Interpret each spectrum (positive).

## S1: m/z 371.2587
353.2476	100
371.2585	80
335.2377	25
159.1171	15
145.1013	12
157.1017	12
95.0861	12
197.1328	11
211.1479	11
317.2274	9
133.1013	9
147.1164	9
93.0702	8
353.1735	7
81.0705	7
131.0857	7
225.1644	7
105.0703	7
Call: Ion formula C24H35O3+; adduct and structure open. Likely class: Steroids and steroid derivatives. Observed at 263 s.
Peak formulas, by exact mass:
371.2585 precursor
353.2476 C24H33O2+
335.2377 C24H31O+
317.2274 C24H29+
225.1644 C17H21+
211.1479 C16H19+
197.1328 C15H17+
159.1171 C12H15+
157.1017 C12H13+
147.1164 C11H15+
145.1013 C11H13+
133.1013 C10H13+
131.0857 C10H11+
105.0703 C8H9+
95.0861 C7H11+
93.0702 C7H9+
81.0705 C6H9+

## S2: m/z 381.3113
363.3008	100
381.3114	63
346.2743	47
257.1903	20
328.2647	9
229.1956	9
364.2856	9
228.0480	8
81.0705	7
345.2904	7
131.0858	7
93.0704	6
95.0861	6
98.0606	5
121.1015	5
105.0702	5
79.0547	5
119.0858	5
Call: C22H41N2O3+; most likely C22H40N2O3 as [M+H]+. No structure assigned. Observed at 279 s.
Peak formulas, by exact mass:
381.3114 precursor
364.2856 C22H38NO3+
363.3008 C22H39N2O2+
346.2743 C22H36NO2+
345.2904 C22H37N2O+
328.2647 C22H34NO+
131.0858 C10H11+
119.0858 C9H11+
105.0702 C8H9+
98.0606 C5H8NO+
95.0861 C7H11+
93.0704 C7H9+
81.0705 C6H9+
79.0547 C6H7+
Chance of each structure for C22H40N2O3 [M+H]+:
13% CCCCCC(O)C=CC1CCC(=O)C1CCCCC(=O)NCCCCN (in silico)
87% not listed

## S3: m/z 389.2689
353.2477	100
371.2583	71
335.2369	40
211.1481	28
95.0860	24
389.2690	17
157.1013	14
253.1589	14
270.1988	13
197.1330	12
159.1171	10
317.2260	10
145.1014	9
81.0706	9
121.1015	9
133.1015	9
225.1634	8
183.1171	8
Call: Ion formula C24H37O4+; adduct and structure open. Likely class: Steroids and steroid derivatives. Observed at 271 s.
Peak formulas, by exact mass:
389.2690 precursor
371.2583 C24H35O3+
353.2477 C24H33O2+
335.2369 C24H31O+
270.1988 C19H26O+•
225.1634 C17H21+
211.1481 C16H19+
197.1330 C15H17+
183.1171 C14H15+
159.1171 C12H15+
157.1013 C12H13+
145.1014 C11H13+
133.1015 C10H13+
95.0860 C7H11+
81.0706 C6H9+

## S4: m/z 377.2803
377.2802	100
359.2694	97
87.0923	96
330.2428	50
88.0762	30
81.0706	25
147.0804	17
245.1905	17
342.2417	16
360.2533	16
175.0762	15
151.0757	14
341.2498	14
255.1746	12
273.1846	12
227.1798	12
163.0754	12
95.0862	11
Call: Tentative composition C22H37N2O3+. Observed at 269 s.
Peak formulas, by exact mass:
377.2802 precursor
360.2533 C22H34NO3+
359.2694 C22H35N2O2+
330.2428 C21H32NO2+
245.1905 C17H25O+
227.1798 C17H23+
175.0762 C11H11O2+
163.0754 C10H11O2+
151.0757 C9H11O2+
147.0804 C10H11O+
95.0862 C7H11+
88.0762 C4H10NO+
87.0923 C4H11N2+
81.0706 C6H9+

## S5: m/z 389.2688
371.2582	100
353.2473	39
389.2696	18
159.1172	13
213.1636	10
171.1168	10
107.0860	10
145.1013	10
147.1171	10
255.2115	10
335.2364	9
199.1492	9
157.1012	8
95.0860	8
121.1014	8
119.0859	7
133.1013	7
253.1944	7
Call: Ion formula C24H37O4+; adduct and structure open. Likely class: Steroids and steroid derivatives. Observed at 276 s.
Peak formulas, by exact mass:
389.2696 precursor
371.2582 C24H35O3+
353.2473 C24H33O2+
255.2115 C19H27+
213.1636 C16H21+
199.1492 C15H19+
171.1168 C13H15+
159.1172 C12H15+
157.1012 C12H13+
147.1171 C11H15+
145.1013 C11H13+
133.1013 C10H13+
119.0859 C9H11+
107.0860 C8H11+
95.0860 C7H11+

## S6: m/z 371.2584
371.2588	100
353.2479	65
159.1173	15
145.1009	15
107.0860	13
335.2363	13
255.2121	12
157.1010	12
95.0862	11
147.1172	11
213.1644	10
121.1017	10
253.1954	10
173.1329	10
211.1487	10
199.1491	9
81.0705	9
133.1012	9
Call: Ion formula C24H35O3+; adduct and structure open. Likely class: Steroids and steroid derivatives. May be an in-source fragment. Observed at 276 s.
Peak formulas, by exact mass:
371.2588 precursor
353.2479 C24H33O2+
255.2121 C19H27+
253.1954 C19H25+
213.1644 C16H21+
211.1487 C16H19+
199.1491 C15H19+
173.1329 C13H17+
159.1173 C12H15+
157.1010 C12H13+
147.1172 C11H15+
145.1009 C11H13+
133.1012 C10H13+
107.0860 C8H11+
95.0862 C7H11+
81.0705 C6H9+

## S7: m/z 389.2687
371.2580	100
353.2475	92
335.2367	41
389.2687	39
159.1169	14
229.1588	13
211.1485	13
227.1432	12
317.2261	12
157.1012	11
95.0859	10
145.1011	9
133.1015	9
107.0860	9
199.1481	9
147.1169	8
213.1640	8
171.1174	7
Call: Ion formula C24H37O4+; adduct and structure open. Likely class: Steroids and steroid derivatives. Observed at 282 s.
Peak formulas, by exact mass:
389.2687 precursor
371.2580 C24H35O3+
353.2475 C24H33O2+
335.2367 C24H31O+
317.2261 C24H29+
229.1588 C16H21O+
227.1432 C16H19O+
213.1640 C16H21+
211.1485 C16H19+
199.1481 C15H19+
171.1174 C13H15+
159.1169 C12H15+
157.1012 C12H13+
147.1169 C11H15+
145.1011 C11H13+
133.1015 C10H13+
107.0860 C8H11+
95.0859 C7H11+

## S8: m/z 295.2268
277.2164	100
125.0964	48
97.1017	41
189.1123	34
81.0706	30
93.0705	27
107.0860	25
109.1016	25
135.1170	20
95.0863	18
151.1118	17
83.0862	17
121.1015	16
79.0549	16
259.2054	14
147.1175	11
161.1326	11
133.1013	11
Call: Ion formula C18H31O3+; adduct and structure open. Observed at 278 s.
Peak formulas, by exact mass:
277.2164 C18H29O2+
259.2054 C18H27O+
161.1326 C12H17+
151.1118 C10H15O+
147.1175 C11H15+
133.1013 C10H13+
125.0964 C8H13O+
109.1016 C8H13+
107.0860 C8H11+
97.1017 C7H13+
95.0863 C7H11+
93.0705 C7H9+
83.0862 C6H11+
81.0706 C6H9+
79.0549 C6H7+

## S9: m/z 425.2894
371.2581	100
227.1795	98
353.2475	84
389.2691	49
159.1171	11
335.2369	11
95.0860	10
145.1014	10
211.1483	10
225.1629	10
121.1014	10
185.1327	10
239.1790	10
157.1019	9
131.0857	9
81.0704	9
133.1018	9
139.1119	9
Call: Ion formula C24H41O6+; adduct and structure open. Likely class: Steroids and steroid derivatives. Observed at 274 s.
Peak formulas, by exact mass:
389.2691 C24H37O4+
371.2581 C24H35O3+
353.2475 C24H33O2+
335.2369 C24H31O+
227.1795 C17H23+
211.1483 C16H19+
185.1327 C14H17+
159.1171 C12H15+
157.1019 C12H13+
145.1014 C11H13+
139.1119 C9H15O+
133.1018 C10H13+
131.0857 C10H11+
95.0860 C7H11+
81.0704 C6H9+

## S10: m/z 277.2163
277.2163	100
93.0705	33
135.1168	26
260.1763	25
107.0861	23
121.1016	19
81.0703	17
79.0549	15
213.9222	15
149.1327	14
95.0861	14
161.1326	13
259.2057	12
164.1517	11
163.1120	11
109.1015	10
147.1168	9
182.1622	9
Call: Ion formula C18H29O2+; adduct and structure open. Observed at 281 s.
Peak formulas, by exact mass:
277.2163 precursor
259.2057 C18H27O+
163.1120 C11H15O+
161.1326 C12H17+
149.1327 C11H17+
147.1168 C11H15+
109.1015 C8H13+
107.0861 C8H11+
95.0861 C7H11+
93.0705 C7H9+
81.0703 C6H9+
79.0549 C6H7+

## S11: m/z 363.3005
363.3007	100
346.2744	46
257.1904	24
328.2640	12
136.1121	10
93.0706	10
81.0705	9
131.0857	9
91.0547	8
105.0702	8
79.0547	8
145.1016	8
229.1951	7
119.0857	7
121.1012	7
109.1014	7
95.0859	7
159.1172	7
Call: Tentative composition C22H39N2O2+. Observed at 279 s.
Peak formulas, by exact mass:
363.3007 precursor
346.2744 C22H36NO2+
328.2640 C22H34NO+
229.1951 C17H25+
159.1172 C12H15+
145.1016 C11H13+
136.1121 C9H14N+
131.0857 C10H11+
119.0857 C9H11+
109.1014 C8H13+
105.0702 C8H9+
95.0859 C7H11+
93.0706 C7H9+
91.0547 C7H7+
81.0705 C6H9+
79.0547 C6H7+

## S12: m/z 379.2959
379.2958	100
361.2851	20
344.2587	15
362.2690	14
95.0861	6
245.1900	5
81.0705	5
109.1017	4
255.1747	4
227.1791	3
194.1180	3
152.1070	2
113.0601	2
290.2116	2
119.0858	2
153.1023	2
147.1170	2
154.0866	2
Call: C22H39N2O3+; most likely C22H38N2O3 as [M+H]+. No structure assigned. Observed at 268 s.
Peak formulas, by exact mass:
379.2958 precursor
362.2690 C22H36NO3+
361.2851 C22H37N2O2+
344.2587 C22H34NO2+
290.2116 C18H28NO2+
245.1900 C17H25O+
194.1180 C11H16NO2+
154.0866 C8H12NO2+
153.1023 C8H13N2O+
152.1070 C9H14NO+
147.1170 C11H15+
119.0858 C9H11+
113.0601 C6H9O2+
109.1017 C8H13+
95.0861 C7H11+
81.0705 C6H9+

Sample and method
Species: Mus musculus
Mass spectrometer: Q Exactive
Run details: time: day 0; treatment: iron-supplemented diet (0.6% Fe); extract: methanol-water (4:1); material: feces; health: healthy; method: C18 reverse phase, ESI positive, Q Exactive, microflow
Project: 09182020 Mouse diet study microflow
MassIVE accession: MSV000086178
